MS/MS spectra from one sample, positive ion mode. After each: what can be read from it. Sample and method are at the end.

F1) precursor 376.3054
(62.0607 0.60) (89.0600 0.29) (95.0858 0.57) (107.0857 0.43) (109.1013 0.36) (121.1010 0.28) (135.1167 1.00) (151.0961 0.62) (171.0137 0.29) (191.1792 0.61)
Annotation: Ion formula C20H42NO5+; adduct and structure open. Elutes at 174 s.
Peak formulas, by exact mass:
  191.1792 = C14H23+ loss of C6H19NO5
  151.0961 = C6H15O4+
  135.1167 = C10H15+
  121.1010 = C9H13+
  109.1013 = C8H13+
  107.0857 = C8H11+
  95.0858 = C7H11+

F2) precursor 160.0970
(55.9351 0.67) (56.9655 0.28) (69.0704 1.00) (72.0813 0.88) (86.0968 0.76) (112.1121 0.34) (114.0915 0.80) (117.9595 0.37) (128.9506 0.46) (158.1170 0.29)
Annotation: Ion formula C7H14NO3+; adduct and structure open. Elutes at 151 s.
Peak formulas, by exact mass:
  114.0915 = C6H12NO+ loss of CH2O2
  86.0968 = C5H12N+ loss of C2H2O3
  72.0813 = C4H10N+ loss of C3H4O3
  69.0704 = C5H9+ loss of C2H5NO3

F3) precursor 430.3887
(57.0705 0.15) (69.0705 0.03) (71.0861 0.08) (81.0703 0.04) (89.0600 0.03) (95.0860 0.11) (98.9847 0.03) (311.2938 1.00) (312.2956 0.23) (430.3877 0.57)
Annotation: Ion formula C25H52NO4+; adduct and structure open. Class: Fatty Acyls. Elutes at 184 s.
Possible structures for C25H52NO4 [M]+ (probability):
  bis(2-hydroxyethyl)-methyl-(2-octadecanoyloxyethyl)azanium, CCCCCCCCCCCCCCCCCC(=O)OCC[N+](C)(CCO)CCO (36%)
  other (64%)
Peak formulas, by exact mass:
  430.3877 = C25H52NO4+ precursor
  311.2938 = C20H39O2+ loss of C5H13NO2
  95.0860 = C7H11+
  71.0861 = C5H11+
  57.0705 = C4H9+

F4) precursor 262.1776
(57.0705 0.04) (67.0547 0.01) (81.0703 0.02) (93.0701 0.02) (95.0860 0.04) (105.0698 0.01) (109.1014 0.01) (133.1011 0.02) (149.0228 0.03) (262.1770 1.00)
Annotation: Ion formula C14H25NNaO2+; adduct and structure open. This ion alone may not settle the call. Elutes at 163 s.
Peak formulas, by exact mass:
  262.1770 = C14H25NNaO2+ precursor
  133.1011 = C10H13+ loss of C4H12NNaO2
  109.1014 = C8H13+ loss of C6H12NNaO2
  105.0698 = C8H9+ loss of C6H16NNaO2
  95.0860 = C7H11+ loss of C7H14NNaO2
  93.0701 = C7H9+ loss of C7H16NNaO2
  81.0703 = C6H9+ loss of C8H16NNaO2
  67.0547 = C5H7+ loss of C9H18NNaO2
  57.0705 = C4H9+

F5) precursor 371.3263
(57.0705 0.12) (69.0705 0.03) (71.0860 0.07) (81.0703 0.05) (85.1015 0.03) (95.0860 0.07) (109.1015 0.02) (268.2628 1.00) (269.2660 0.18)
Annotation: [M]+, C21H43N2O3, C(CCCCCC)CCCCCCC(=O)NCCC[N+](C)(C)CC(=O)O, Myristamidopropyl betaine [level 2] Branching and double-bond position are not determined by this spectrum. Elutes at 169 s.
Peak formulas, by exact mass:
  268.2628 = C17H34NO+ loss of C4H9NO2
  109.1015 = C8H13+
  95.0860 = C7H11+
  85.1015 = C6H13+
  81.0703 = C6H9+
  71.0860 = C5H11+
  69.0705 = C5H9+
  57.0705 = C4H9+

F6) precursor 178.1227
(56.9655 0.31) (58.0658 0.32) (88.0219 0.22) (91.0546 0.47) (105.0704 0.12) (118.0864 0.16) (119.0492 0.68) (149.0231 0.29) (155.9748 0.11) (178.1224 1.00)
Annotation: C11H16NO+; most likely C11H15NO as [M+H]+. No structure assigned. Elutes at 171 s.
Peak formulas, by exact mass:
  178.1224 = C11H16NO+ precursor
  119.0492 = C8H7O+ loss of C3H9N
  105.0704 = C8H9+ loss of C3H7NO
  91.0546 = C7H7+ loss of C4H9NO
  58.0658 = C3H8N+ loss of C8H8O

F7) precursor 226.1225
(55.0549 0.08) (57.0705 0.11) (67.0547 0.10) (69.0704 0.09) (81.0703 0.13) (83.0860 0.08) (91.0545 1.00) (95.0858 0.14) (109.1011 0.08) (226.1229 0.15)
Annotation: Ion formula C15H16NO+; adduct and structure open. Elutes at 168 s.
Peak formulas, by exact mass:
  226.1229 = C15H16NO+ precursor
  95.0858 = C7H11+ loss of C8H5NO
  91.0545 = C7H7+ loss of C8H9NO
  83.0860 = C6H11+ loss of C9H5NO
  81.0703 = C6H9+ loss of C9H7NO
  69.0704 = C5H9+ loss of C10H7NO
  67.0547 = C5H7+ loss of C10H9NO
  57.0705 = C4H9+ loss of C11H7NO
  55.0549 = C4H7+ loss of C11H9NO

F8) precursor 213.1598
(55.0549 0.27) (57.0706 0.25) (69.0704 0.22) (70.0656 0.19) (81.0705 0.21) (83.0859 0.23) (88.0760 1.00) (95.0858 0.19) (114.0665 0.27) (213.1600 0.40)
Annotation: Ion formula C11H21N2O2+; adduct and structure open. Elutes at 198 s.
Peak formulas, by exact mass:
  213.1600 = C11H21N2O2+ precursor
  95.0858 = C7H11+ loss of C4H10N2O2
  88.0760 = C4H10NO+ loss of C7H11NO
  83.0859 = C6H11+ loss of C5H10N2O2
  81.0705 = C6H9+ loss of C5H12N2O2
  70.0656 = C4H8N+ loss of C7H13NO2
  69.0704 = C5H9+ loss of C6H12N2O2
  57.0706 = C4H9+ loss of C7H12N2O2
  55.0549 = C4H7+ loss of C7H14N2O2

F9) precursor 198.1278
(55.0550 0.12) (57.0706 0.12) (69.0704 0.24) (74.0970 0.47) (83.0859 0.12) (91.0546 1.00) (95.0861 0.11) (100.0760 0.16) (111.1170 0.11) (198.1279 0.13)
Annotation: Ion formula C14H16N+; adduct and structure open. Elutes at 192 s.
Peak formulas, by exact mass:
  198.1279 = C14H16N+ precursor
  95.0861 = C7H11+ loss of C7H5N
  91.0546 = C7H7+ loss of C7H9N
  83.0859 = C6H11+ loss of C8H5N
  69.0704 = C5H9+ loss of C9H7N
  57.0706 = C4H9+ loss of C10H7N
  55.0550 = C4H7+ loss of C10H9N

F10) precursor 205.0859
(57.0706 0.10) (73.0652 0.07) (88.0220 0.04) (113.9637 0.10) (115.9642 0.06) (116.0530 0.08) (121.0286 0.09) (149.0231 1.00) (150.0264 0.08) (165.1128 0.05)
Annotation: Ion formula C12H13O3+; adduct and structure open. Elutes at 185 s.
Possible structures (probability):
  Monobutyl phthalate, CCCCOC(=O)c1ccccc1C(=O)O as [M+H-H2O]+ (9%)
  5'-methylspiro[2-benzofuran-3,2'-oxolane]-1-one, CC1CCC2(OC(=O)c3ccccc32)O1 as [M+H]+ (3%)
  other (88%)
Peak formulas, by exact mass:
  149.0231 = C8H5O3+ loss of C4H8
  121.0286 = C7H5O2+ loss of C5H8O
  73.0652 = C4H9O+ loss of C8H4O2
  57.0706 = C4H9+ loss of C8H4O3

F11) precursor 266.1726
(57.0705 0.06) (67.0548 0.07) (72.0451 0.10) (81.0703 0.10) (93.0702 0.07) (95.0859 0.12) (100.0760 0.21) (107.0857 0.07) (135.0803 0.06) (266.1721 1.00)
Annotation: Ion formula C13H25NNaO3+; adduct and structure open. This ion alone may not settle the call. Elutes at 157 s.
Peak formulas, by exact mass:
  266.1721 = C13H25NNaO3+ precursor
  135.0803 = C9H11O+ loss of C4H14NNaO2
  107.0857 = C8H11+ loss of C5H14NNaO3
  100.0760 = C5H10NO+ loss of C8H15NaO2
  95.0859 = C7H11+ loss of C6H14NNaO3
  93.0702 = C7H9+ loss of C6H16NNaO3
  81.0703 = C6H9+ loss of C7H16NNaO3
  72.0451 = C3H6NO+ loss of C10H19NaO2
  67.0548 = C5H7+ loss of C8H18NNaO3
  57.0705 = C4H9+

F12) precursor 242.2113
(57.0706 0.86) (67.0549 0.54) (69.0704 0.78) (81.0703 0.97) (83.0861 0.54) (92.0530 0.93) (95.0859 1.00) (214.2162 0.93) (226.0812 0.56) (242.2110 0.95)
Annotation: Ion formula C14H28NO2+; adduct and structure open. Elutes at 168 s.
Peak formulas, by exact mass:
  242.2110 = C14H28NO2+ precursor
  214.2162 = C13H28NO+ loss of CO
  95.0859 = C7H11+ loss of C7H17NO2
  83.0861 = C6H11+ loss of C8H17NO2
  81.0703 = C6H9+ loss of C8H19NO2
  69.0704 = C5H9+ loss of C9H19NO2
  67.0549 = C5H7+ loss of C9H21NO2
  57.0706 = C4H9+ loss of C10H19NO2

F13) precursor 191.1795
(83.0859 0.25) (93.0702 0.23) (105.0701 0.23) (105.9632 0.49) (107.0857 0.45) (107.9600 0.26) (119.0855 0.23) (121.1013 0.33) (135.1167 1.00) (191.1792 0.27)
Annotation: Ion formula C14H23+; adduct and structure open. Possibly formed in the source. Elutes at 173 s.
Peak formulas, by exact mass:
  191.1792 = C14H23+ precursor
  135.1167 = C10H15+ loss of C4H8
  121.1013 = C9H13+ loss of C5H10
  119.0855 = C9H11+ loss of C5H12
  107.0857 = C8H11+ loss of C6H12
  105.0701 = C8H9+ loss of C6H14
  93.0702 = C7H9+ loss of C7H14
  83.0859 = C6H11+ loss of C8H12

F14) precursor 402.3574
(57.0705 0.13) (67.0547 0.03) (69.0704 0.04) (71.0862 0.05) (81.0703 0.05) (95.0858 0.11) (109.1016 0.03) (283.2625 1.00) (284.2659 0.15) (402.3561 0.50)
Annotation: Ion formula C23H48NO4+; adduct and structure open. Elutes at 177 s.
Peak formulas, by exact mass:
  402.3561 = C23H48NO4+ precursor
  283.2625 = C18H35O2+ loss of C5H13NO2
  95.0858 = C7H11+
  81.0703 = C6H9+
  71.0862 = C5H11+
  57.0705 = C4H9+

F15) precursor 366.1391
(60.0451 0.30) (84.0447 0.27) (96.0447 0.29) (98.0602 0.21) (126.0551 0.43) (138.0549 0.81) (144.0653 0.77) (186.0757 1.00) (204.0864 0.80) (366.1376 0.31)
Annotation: Ion formula C14H24NO10+; adduct and structure open. Elutes at 194 s.
Peak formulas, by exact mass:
  366.1376 = C14H24NO10+ precursor
  204.0864 = C8H14NO5+ loss of C6H10O5
  186.0757 = C8H12NO4+ loss of C6H12O6
  144.0653 = C6H10NO3+
  138.0549 = C7H8NO2+
  126.0551 = C6H8NO2+
  98.0602 = C5H8NO+
  96.0447 = C5H6NO+
  84.0447 = C4H6NO+
  60.0451 = C2H6NO+

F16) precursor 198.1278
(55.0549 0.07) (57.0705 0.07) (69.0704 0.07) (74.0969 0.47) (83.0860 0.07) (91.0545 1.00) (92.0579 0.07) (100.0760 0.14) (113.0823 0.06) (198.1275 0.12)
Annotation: Ion formula C14H16N+; adduct and structure open. Elutes at 214 s.
Peak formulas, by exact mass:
  198.1275 = C14H16N+ precursor
  91.0545 = C7H7+ loss of C7H9N
  83.0860 = C6H11+ loss of C8H5N
  69.0704 = C5H9+ loss of C9H7N
  57.0705 = C4H9+ loss of C10H7N
  55.0549 = C4H7+ loss of C10H9N

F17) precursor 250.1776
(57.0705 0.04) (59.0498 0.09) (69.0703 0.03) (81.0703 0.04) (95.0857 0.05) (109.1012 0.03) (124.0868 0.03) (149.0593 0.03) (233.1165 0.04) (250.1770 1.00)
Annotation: Ion formula C13H25NNaO2+; adduct and structure open. This ion alone may not settle the call. Elutes at 160 s.
Peak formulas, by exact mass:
  250.1770 = C13H25NNaO2+ precursor
  109.1012 = C8H13+ loss of C5H12NNaO2
  95.0857 = C7H11+ loss of C6H14NNaO2
  81.0703 = C6H9+ loss of C7H16NNaO2
  69.0703 = C5H9+ loss of C8H16NNaO2
  59.0498 = C3H7O+ loss of C10H18NNaO
  57.0705 = C4H9+ loss of C9H16NNaO2

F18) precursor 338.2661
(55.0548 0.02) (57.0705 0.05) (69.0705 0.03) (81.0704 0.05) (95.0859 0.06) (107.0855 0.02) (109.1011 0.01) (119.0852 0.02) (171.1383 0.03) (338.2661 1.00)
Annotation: Ion formula C18H37NNaO3+; adduct and structure open. This ion alone may not settle the call. Elutes at 167 s.
Peak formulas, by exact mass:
  338.2661 = C18H37NNaO3+ precursor
  171.1383 = C10H19O2+ loss of C8H18NNaO
  119.0852 = C9H11+
  109.1011 = C8H13+
  107.0855 = C8H11+
  95.0859 = C7H11+
  81.0704 = C6H9+
  69.0705 = C5H9+
  57.0705 = C4H9+
  55.0548 = C4H7+

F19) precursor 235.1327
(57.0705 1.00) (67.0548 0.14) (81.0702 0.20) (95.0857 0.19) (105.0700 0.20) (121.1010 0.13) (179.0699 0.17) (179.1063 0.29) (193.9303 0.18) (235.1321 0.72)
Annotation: Ion formula C14H19O3+; adduct and structure open. Elutes at 172 s.
Peak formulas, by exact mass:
  235.1321 = C14H19O3+ precursor
  179.1063 = C11H15O2+ loss of C3H4O
  179.0699 = C10H11O3+ loss of C4H8
  121.1010 = C9H13+ loss of C5H6O3
  105.0700 = C8H9+ loss of C6H10O3
  95.0857 = C7H11+ loss of C7H8O3
  81.0702 = C6H9+ loss of C8H10O3
  67.0548 = C5H7+ loss of C9H12O3
  57.0705 = C4H9+ loss of C10H10O3

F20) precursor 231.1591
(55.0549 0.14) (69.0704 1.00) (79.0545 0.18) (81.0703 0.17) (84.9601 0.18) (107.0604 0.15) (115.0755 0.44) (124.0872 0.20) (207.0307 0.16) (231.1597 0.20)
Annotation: C12H23O4+; most likely C12H22O4 as [M+H]+. No structure assigned. Elutes at 141 s.
Peak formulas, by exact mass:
  231.1597 = C12H23O4+ precursor
  115.0755 = C6H11O2+ loss of C6H12O2
  81.0703 = C6H9+ loss of C6H14O4
  79.0545 = C6H7+ loss of C6H16O4
  69.0704 = C5H9+ loss of C7H14O4
  55.0549 = C4H7+ loss of C8H16O4

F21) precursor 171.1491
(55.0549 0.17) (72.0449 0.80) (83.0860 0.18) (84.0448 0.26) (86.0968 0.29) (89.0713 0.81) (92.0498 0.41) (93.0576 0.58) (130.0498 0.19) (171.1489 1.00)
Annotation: C9H19N2O+; most likely C9H18N2O as [M+H]+. No structure assigned. Elutes at 207 s.
Possible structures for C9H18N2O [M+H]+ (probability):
  3-Cyclohexyl-1,1-dimethylurea, CN(C)C(=O)NC1CCCCC1 (36%)
  other (64%)
Peak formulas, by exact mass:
  171.1489 = C9H19N2O+ precursor
  93.0576 = C6H7N+•
  92.0498 = C6H6N+ loss of C3H13NO
  89.0713 = C3H9N2O+ loss of C6H10
  86.0968 = C5H12N+ loss of C4H7NO
  84.0448 = C4H6NO+ loss of C5H13N
  83.0860 = C6H11+ loss of C3H8N2O
  72.0449 = C3H6NO+ loss of C6H13N
  55.0549 = C4H7+ loss of C5H12N2O

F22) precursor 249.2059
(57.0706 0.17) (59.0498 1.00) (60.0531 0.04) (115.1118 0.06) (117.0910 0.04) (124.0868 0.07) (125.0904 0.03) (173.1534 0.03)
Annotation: C13H29O4+; most likely C13H28O4 as [M+H]+. No structure assigned. Elutes at 165 s.
Possible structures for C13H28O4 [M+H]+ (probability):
  Tri(propylene glycol) butyl ether, CCCCOCC(C)OCC(C)OCC(C)O (11%)
  2-[2-(2-butoxypropoxy)propoxy]propan-1-ol, CCCCOC(C)COC(C)COC(C)CO (4%)
  3-[3-(3-butoxypropoxy)propoxy]propan-1-ol, CCCCOCCCOCCCOCCCO (3%)
  other (82%)
Peak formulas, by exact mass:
  115.1118 = C7H15O+ loss of C6H14O3
  59.0498 = C3H7O+ loss of C10H22O3
  57.0706 = C4H9+ loss of C9H20O4

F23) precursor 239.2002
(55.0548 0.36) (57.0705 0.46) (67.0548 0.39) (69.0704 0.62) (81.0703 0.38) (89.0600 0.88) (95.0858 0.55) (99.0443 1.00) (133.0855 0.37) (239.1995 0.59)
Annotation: C15H27O2+; most likely C15H26O2 as [M+H]+. No structure assigned. Elutes at 187 s.
Peak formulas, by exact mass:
  239.1995 = C15H27O2+ precursor
  99.0443 = C5H7O2+ loss of C10H20
  95.0858 = C7H11+ loss of C8H16O2
  81.0703 = C6H9+ loss of C9H18O2
  69.0704 = C5H9+ loss of C10H18O2
  67.0548 = C5H7+ loss of C10H20O2
  57.0705 = C4H9+ loss of C11H18O2
  55.0548 = C4H7+ loss of C11H20O2

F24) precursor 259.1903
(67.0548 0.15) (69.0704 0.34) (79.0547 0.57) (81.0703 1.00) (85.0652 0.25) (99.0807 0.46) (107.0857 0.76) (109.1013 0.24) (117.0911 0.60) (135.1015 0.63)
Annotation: C14H27O4+; most likely C14H26O4 as [M+H]+. No structure assigned. Elutes at 153 s.
Peak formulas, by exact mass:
  135.1015 = C6H15O3+ loss of C8H12O
  117.0911 = C6H13O2+ loss of C8H14O2
  109.1013 = C8H13+ loss of C6H14O4
  107.0857 = C8H11+ loss of C6H16O4
  99.0807 = C6H11O+ loss of C8H16O3
  85.0652 = C5H9O+ loss of C9H18O3
  81.0703 = C6H9+ loss of C8H18O4
  79.0547 = C6H7+ loss of C8H20O4
  69.0704 = C5H9+ loss of C9H18O4
  67.0548 = C5H7+ loss of C9H20O4

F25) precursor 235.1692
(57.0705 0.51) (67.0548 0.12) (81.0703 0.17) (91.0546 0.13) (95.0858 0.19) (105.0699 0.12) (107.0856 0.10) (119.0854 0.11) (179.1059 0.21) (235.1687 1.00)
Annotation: C15H23O2+; most likely C15H22O2 as [M+H]+. No structure assigned. Elutes at 163 s.
Possible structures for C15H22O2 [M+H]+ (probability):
  3,5-Ditert-butyl-4-hydroxybenzaldehyde, CC(C)(C)c1cc(C=O)cc(C(C)(C)C)c1O (16%)
  3,5-Di-tert-butylsalicylaldehyde, CC(C)(C)c1cc(C=O)c(O)c(C(C)(C)C)c1 (13%)
  3,5-Di-tert-butylbenzoic acid, CC(C)(C)c1cc(C(=O)O)cc(C(C)(C)C)c1 (4%)
  other (67%)
Peak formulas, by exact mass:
  235.1687 = C15H23O2+ precursor
  179.1059 = C11H15O2+ loss of C4H8
  119.0854 = C9H11+ loss of C6H12O2
  107.0856 = C8H11+ loss of C7H12O2
  105.0699 = C8H9+ loss of C7H14O2
  95.0858 = C7H11+ loss of C8H12O2
  91.0546 = C7H7+ loss of C8H16O2
  81.0703 = C6H9+ loss of C9H14O2
  67.0548 = C5H7+ loss of C10H16O2
  57.0705 = C4H9+ loss of C11H14O2

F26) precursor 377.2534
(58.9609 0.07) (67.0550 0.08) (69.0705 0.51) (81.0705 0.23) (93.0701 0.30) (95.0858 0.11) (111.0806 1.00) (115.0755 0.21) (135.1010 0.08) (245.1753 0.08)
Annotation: Best formula C19H36O7 as [M+H]+; not identified further. Elutes at 146 s.
Peak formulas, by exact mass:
  245.1753 = C13H25O4+ loss of C6H12O3
  135.1010 = C6H15O3+
  115.0755 = C6H11O2+
  111.0806 = C7H11O+
  95.0858 = C7H11+
  93.0701 = C7H9+
  81.0705 = C6H9+
  69.0705 = C5H9+
  67.0550 = C5H7+

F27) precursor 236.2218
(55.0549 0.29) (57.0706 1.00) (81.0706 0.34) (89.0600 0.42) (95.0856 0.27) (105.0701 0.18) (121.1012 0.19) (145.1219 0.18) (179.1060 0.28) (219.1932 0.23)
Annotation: C12H30NO3+; most likely C12H26O3 as [M+NH4]+. No structure assigned. Elutes at 178 s.
Possible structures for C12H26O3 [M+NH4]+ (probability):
  1-[2-(2-butoxyethoxy)ethoxy]butane, CCCCOCCOCCOCCCC (39%)
  other (61%)
Peak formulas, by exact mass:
  121.1012 = C9H13+ loss of C3H17NO3
  95.0856 = C7H11+ loss of C5H19NO3
  81.0706 = C6H9+ loss of C6H21NO3
  57.0706 = C4H9+ loss of C8H21NO3
  55.0549 = C4H7+ loss of C8H23NO3

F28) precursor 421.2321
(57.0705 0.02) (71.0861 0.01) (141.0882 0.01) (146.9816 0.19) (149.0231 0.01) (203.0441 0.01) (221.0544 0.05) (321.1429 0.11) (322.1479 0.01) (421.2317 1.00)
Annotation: Level 2: Tri(butoxyethyl)phosphate | C18H39O7P | [M+Na]+ | CCCCOCCOP(=O)(OCCOCCCC)OCCOCCCC. Elutes at 185 s.
Peak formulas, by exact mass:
  421.2317 = C18H39NaO7P+ precursor
  321.1429 = C12H27NaO6P+ loss of C6H12O
  221.0544 = C6H15NaO5P+
  203.0441 = C6H13NaO4P+
  146.9816 = C2H5NaO4P+
  141.0882 = C6H14NaO2+

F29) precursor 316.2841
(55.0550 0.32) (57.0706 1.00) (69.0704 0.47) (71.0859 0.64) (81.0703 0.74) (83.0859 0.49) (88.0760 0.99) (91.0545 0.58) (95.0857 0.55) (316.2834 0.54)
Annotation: Ion formula C18H38NO3+; adduct and structure open. Elutes at 170 s.
Peak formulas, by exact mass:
  316.2834 = C18H38NO3+ precursor
  95.0857 = C7H11+
  91.0545 = C7H7+
  83.0859 = C6H11+
  81.0703 = C6H9+
  71.0859 = C5H11+
  69.0704 = C5H9+
  57.0706 = C4H9+
  55.0550 = C4H7+

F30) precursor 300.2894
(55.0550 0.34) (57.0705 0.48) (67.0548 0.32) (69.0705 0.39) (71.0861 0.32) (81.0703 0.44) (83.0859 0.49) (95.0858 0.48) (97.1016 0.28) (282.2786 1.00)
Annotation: Ion formula C18H38NO2+; adduct and structure open. Elutes at 180 s.
Peak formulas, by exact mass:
  282.2786 = C18H36NO+ loss of H2O
  97.1016 = C7H13+
  95.0858 = C7H11+
  83.0859 = C6H11+
  81.0703 = C6H9+
  71.0861 = C5H11+
  69.0705 = C5H9+
  67.0548 = C5H7+
  57.0705 = C4H9+
  55.0550 = C4H7+

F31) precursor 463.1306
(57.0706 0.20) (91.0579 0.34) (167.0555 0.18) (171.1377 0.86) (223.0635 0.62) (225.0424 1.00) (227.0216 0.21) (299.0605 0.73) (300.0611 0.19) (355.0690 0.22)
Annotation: Ion formula C23H22F3N2O3S+; adduct and structure open. Elutes at 199 s.
Peak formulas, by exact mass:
  355.0690 = C19H10F3N2O2+ loss of C4H12OS
  299.0605 = C16H13NO3S+•
  91.0579 = C4H11S+
  57.0706 = C4H9+

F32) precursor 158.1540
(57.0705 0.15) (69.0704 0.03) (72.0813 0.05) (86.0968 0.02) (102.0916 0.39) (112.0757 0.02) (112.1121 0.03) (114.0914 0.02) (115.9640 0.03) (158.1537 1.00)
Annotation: C9H20NO+; most likely C9H19NO as [M+H]+. No structure assigned. Elutes at 164 s.
Peak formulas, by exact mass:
  158.1537 = C9H20NO+ precursor
  114.0914 = C6H12NO+ loss of C3H8
  112.1121 = C7H14N+ loss of C2H6O
  102.0916 = C5H12NO+ loss of C4H8
  86.0968 = C5H12N+ loss of C4H8O
  72.0813 = C4H10N+ loss of C5H10O
  69.0704 = C5H9+ loss of C4H11NO
  57.0705 = C4H9+ loss of C5H11NO

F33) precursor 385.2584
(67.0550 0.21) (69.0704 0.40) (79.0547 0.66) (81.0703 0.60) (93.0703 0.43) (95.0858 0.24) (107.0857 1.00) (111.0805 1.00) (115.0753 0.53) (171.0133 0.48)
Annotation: Ion formula C21H37O6+; adduct and structure open. Elutes at 160 s.
Peak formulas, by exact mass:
  115.0753 = C6H11O2+
  111.0805 = C7H11O+
  107.0857 = C8H11+
  95.0858 = C7H11+
  93.0703 = C7H9+
  81.0703 = C6H9+
  79.0547 = C6H7+
  69.0704 = C5H9+
  67.0550 = C5H7+

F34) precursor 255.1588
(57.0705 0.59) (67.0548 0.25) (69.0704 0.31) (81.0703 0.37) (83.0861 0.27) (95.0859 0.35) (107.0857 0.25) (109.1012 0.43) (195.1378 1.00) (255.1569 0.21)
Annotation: Ion formula C14H23O4+; adduct and structure open. Elutes at 173 s.
Peak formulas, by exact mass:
  255.1569 = C14H23O4+ precursor
  195.1378 = C12H19O2+ loss of C2H4O2
  109.1012 = C8H13+ loss of C6H10O4
  107.0857 = C8H11+ loss of C6H12O4
  95.0859 = C7H11+ loss of C7H12O4
  83.0861 = C6H11+ loss of C8H12O4
  81.0703 = C6H9+ loss of C8H14O4
  69.0704 = C5H9+ loss of C9H14O4
  67.0548 = C5H7+ loss of C9H16O4
  57.0705 = C4H9+ loss of C10H14O4

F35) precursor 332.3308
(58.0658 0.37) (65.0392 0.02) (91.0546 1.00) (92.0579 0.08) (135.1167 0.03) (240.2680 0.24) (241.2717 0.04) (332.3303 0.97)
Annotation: Ion formula C23H42N+; adduct and structure open. Elutes at 179 s.
Peak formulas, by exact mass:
  332.3303 = C23H42N+ precursor
  240.2680 = C16H34N+ loss of C7H8
  91.0546 = C7H7+
  58.0658 = C3H8N+

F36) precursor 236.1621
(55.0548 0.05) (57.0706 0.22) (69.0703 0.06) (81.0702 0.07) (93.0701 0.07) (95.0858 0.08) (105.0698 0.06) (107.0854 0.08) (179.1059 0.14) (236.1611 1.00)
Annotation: Ion formula C12H23NNaO2+; adduct and structure open. This ion alone may not settle the call. Elutes at 157 s.
Peak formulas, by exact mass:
  236.1611 = C12H23NNaO2+ precursor
  107.0854 = C8H11+ loss of C4H12NNaO2
  105.0698 = C8H9+ loss of C4H14NNaO2
  95.0858 = C7H11+ loss of C5H12NNaO2
  93.0701 = C7H9+ loss of C5H14NNaO2
  81.0702 = C6H9+ loss of C6H14NNaO2
  69.0703 = C5H9+ loss of C7H14NNaO2
  57.0706 = C4H9+ loss of C8H14NNaO2
  55.0548 = C4H7+ loss of C8H16NNaO2

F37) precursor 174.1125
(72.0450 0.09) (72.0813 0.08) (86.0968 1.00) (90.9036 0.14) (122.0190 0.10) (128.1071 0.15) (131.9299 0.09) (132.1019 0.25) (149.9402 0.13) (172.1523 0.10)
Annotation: C8H16NO3+; most likely C8H15NO3 as [M+H]+. No structure assigned. Elutes at 180 s.
Possible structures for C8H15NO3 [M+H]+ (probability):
  N-acetyl-l-leucine, CC(=O)NC(CC(C)C)C(=O)O (18%)
  N-Acetyl-allo-isoleucine, CCC(C)C(NC(C)=O)C(=O)O (12%)
  N-acetyl-d-norleucine, CCCCC(NC(C)=O)C(=O)O (10%)
  other (60%)
Peak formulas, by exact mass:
  132.1019 = C6H14NO2+ loss of C2H2O
  128.1071 = C7H14NO+ loss of CH2O2
  86.0968 = C5H12N+ loss of C3H4O3
  72.0813 = C4H10N+ loss of C4H6O3
  72.0450 = C3H6NO+ loss of C5H10O2

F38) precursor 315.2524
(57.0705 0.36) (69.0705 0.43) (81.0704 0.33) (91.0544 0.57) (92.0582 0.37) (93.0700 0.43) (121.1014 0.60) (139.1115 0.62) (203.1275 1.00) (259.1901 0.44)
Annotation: Tentative: Dibutyl sebacate (C18H34O4, [M+H]+), CCCCOC(=O)CCCCCCCCC(=O)OCCCC, or a close isomer. Elutes at 200 s.
Peak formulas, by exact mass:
  259.1901 = C14H27O4+ loss of C4H8
  203.1275 = C10H19O4+ loss of C8H16
  139.1115 = C9H15O+ loss of C9H20O3
  121.1014 = C9H13+ loss of C9H22O4
  93.0700 = C7H9+
  91.0544 = C7H7+
  81.0704 = C6H9+
  69.0705 = C5H9+
  57.0705 = C4H9+

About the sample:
MS platform: Q Exactive Plus
Run details: run type: pooled QC; method: C8 column, positive mode, Q Exactive Plus
Project: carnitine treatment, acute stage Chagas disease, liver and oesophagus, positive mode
